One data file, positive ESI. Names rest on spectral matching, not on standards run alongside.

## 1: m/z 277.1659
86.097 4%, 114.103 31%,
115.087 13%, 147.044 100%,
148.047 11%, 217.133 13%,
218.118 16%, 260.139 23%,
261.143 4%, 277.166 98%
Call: Formula C14H20N4O2, ion [M+H]+. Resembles Coumaroyl agmatine (N(CCCCNC(=O)C=Cc1ccc(O)cc1)=C(N)N) but not peak for peak; possibly an isomer. Compound class: Phenylpropanoids and polyketides > Cinnamic acids and derivatives. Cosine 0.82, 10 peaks. Retention 1.9 min.
Annotated peaks: 114.103: C5H12N3+; 115.087: C5H11N2O+; 147.044: C9H7O2+; 217.133: C13H17N2O+ (CH4N2O lost); 218.118: C13H16NO2+ (CH5N3 lost); 260.139: C14H18N3O2+ (NH3 lost); 277.166: C14H21N4O2+ precursor

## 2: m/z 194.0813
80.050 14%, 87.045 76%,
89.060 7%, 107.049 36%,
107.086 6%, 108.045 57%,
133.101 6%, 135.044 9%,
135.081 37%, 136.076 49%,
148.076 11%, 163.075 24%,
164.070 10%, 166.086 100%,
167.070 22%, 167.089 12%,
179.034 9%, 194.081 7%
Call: Ion formula C10H12NO3+; adduct and structure open. Retention 1.9 min.
Candidates, with the chance of each: 0.49 4-[2-formyl-5-(hydroxymethyl)pyrrol-1-yl]butanoic acid, O=Cc1ccc(CO)n1CCCC(=O)O as [M+H-H2O]+; 0.09 CCC1C(=O)OCc2ccc(C=O)n21 as [M+H]+; 0.42 none of these
Annotated peaks: 80.050: C5H6N+; 87.045: C4H7O2+; 89.060: C4H9O2+; 107.049: C7H7O+ (C3H5NO2 lost); 107.086: C8H11+ (C2HNO3 lost); 108.045: C6H6NO+ (C4H6O2 lost); 135.044: C8H7O2+ (C2H5NO lost); 135.081: C9H11O+ (CHNO2 lost); 136.076: C8H10NO+ (C2H2O2 lost); 148.076: C9H10NO+ (CH2O2 lost); 164.070: C9H10NO2+ (CH2O lost); 166.086: C9H12NO2+ (CO lost); 167.070: C9H11O3+ (HCN lost); 194.081: C10H12NO3+ precursor

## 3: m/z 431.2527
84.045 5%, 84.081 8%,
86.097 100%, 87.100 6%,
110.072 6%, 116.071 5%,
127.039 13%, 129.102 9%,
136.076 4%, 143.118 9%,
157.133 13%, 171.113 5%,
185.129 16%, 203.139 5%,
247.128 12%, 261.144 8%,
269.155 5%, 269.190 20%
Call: Ion C19H35N4O7+, likely [M+H]+ of C19H34N4O7; structure open. Class: Polypeptides. Retention 2.0 min.
Annotated peaks: 84.045: C4H6NO+; 84.081: C5H10N+; 86.097: C5H12N+; 110.072: C5H8N3+; 116.071: C5H10NO2+; 127.039: C6H7O3+; 129.102: C6H13N2O+; 136.076: C8H10NO+; 143.118: C7H15N2O+; 157.133: C8H17N2O+; 171.113: C8H15N2O2+; 185.129: C9H17N2O2+; 203.139: C9H19N2O3+; 247.128: C10H19N2O5+; 261.144: C11H21N2O5+; 269.190: C17H23N3+•

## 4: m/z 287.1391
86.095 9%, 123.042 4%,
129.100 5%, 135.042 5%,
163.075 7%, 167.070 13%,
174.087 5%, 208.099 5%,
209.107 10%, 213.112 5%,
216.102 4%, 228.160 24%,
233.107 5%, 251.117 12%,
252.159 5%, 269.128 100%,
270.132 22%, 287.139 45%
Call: Ion C16H19N2O3+, likely [M+H]+ of C16H18N2O3; structure open. Retention 2.0 min.
Candidates for C16H18N2O3 [M+H]+, with the chance of each: 0.07 Epiisopiloturine, Cn1cnc(CC2COC(=O)C2C(O)c2ccccc2)c1; 0.05 OCC(O)C(O)CCc1nccc2c1[nH]c1ccccc12 (in silico); 0.88 none of these
Annotated peaks: 163.075: C10H11O2+; 167.070: C9H11O3+; 209.107: C14H13N2+ (C2H6O3 lost); 216.102: C13H14NO2+ (C3H5NO lost); 233.107: C16H13N2+ (3 H2O lost); 251.117: C16H15N2O+ (2 H2O lost); 269.128: C16H17N2O2+ (H2O lost); 287.139: C16H19N2O3+ precursor

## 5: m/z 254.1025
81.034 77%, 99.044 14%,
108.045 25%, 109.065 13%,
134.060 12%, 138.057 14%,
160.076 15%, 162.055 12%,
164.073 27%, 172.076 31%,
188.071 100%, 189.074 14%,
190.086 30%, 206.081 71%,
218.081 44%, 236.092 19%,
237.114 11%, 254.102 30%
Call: Ion formula C12H16NO5+; adduct and structure open. Retention 2.1 min.
Candidates for C12H15NO5 [M+H]+, with the chance of each: 0.27 O=Cc1ccc2n1CC1(CC(O)C(CO)O1)OC2; 0.15 O=Cc1ccc2n1CC1(CC(O)C(O)CO1)OC2; 0.05 O=Cc1ccc2n1CC1(CC2)OC(O)C(CO)O1; 0.53 none of these
Annotated peaks: 81.034: C5H5O+; 99.044: C5H7O2+; 108.045: C6H6NO+; 109.065: C7H9O+; 134.060: C8H8NO+; 160.076: C10H10NO+ (C2H6O4 lost); 162.055: C9H8NO2+ (C3H8O3 lost); 172.076: C11H10NO+ (CH6O4 lost); 188.071: C11H10NO2+ (CH6O3 lost); 190.086: C11H12NO2+ (CH2O2 + H2O lost); 206.081: C11H12NO3+ (CH4O2 lost); 218.081: C12H12NO3+ (2 H2O lost); 236.092: C12H14NO4+ (H2O lost); 254.102: C12H16NO5+ precursor

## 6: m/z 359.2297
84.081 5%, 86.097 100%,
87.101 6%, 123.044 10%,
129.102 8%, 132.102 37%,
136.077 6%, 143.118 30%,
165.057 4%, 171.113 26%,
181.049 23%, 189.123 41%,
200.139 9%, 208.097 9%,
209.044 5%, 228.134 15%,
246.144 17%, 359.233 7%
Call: Ion C16H31N4O5+, likely [M+H]+ of C16H30N4O5; structure open. Class: Polypeptides. Retention 2.1 min.
Annotated peaks: 84.081: C5H10N+; 86.097: C5H12N+; 123.044: C7H7O2+; 129.102: C6H13N2O+; 132.102: C6H14NO2+; 143.118: C7H15N2O+; 171.113: C8H15N2O2+; 181.049: C9H9O4+; 189.123: C8H17N2O3+; 200.139: C9H18N3O2+; 228.134: C10H18N3O3+; 246.144: C10H20N3O4+; 359.233: C16H31N4O5+ precursor

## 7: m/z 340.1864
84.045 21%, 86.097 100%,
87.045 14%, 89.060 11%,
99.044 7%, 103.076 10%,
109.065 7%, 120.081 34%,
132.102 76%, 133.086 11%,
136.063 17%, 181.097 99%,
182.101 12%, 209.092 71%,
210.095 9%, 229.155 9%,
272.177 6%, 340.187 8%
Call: Ion formula C16H26N3O5+; adduct and structure open. Retention 2.2 min.
Candidates for C16H25N3O5 [M+H]+, with the chance of each: 0.08 CC(C)CC(NC(=O)C1CCCN1C(=O)C1CCC(=O)N1)C(=O)O (in silico); 0.06 CCC(C)C(NC(=O)C1CCCN1C(=O)C1CCC(=O)N1)C(=O)O (in silico); 0.86 none of these
Annotated peaks: 84.045: C4H6NO+; 86.097: C5H12N+; 87.045: C4H7O2+; 89.060: C4H9O2+; 99.044: C5H7O2+; 103.076: C5H11O2+; 109.065: C7H9O+; 120.081: C8H10N+; 132.102: C6H14NO2+; 133.086: C6H13O3+; 136.063: C7H8N2O+•; 181.097: C9H13N2O2+; 209.092: C10H13N2O3+; 229.155: C11H21N2O3+; 340.187: C16H26N3O5+ precursor

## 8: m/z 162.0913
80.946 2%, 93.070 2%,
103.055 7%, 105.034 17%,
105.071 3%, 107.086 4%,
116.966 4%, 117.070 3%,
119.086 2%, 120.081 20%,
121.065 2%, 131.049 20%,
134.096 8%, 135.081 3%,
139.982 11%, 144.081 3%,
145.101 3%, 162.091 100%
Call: Ion formula C10H12NO+; adduct and structure open. Retention 2.2 min.
Annotated peaks: 93.070: C7H9+ (C3H3NO lost); 103.055: C8H7+ (C2H5NO lost); 105.034: C7H5O+ (C3H7N lost); 107.086: C8H11+ (C2HNO lost); 117.070: C9H9+ (CH3NO lost); 119.086: C9H11+ (HNCO lost); 120.081: C8H10N+ (C2H2O lost); 121.065: C8H9O+ (C2H3N lost); 131.049: C9H7O+ (CH5N lost); 134.096: C9H12N+ (CO lost); 135.081: C9H11O+ (HCN lost); 144.081: C10H10N+ (H2O lost); 162.091: C10H12NO+ precursor

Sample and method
Listed for the study as a whole: Homo sapiens, environmental samples
Mass spectrometer: Orbitrap (Q-Exactive)
Preparation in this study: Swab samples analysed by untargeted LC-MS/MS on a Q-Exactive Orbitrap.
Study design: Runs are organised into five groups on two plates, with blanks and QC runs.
Material: swab
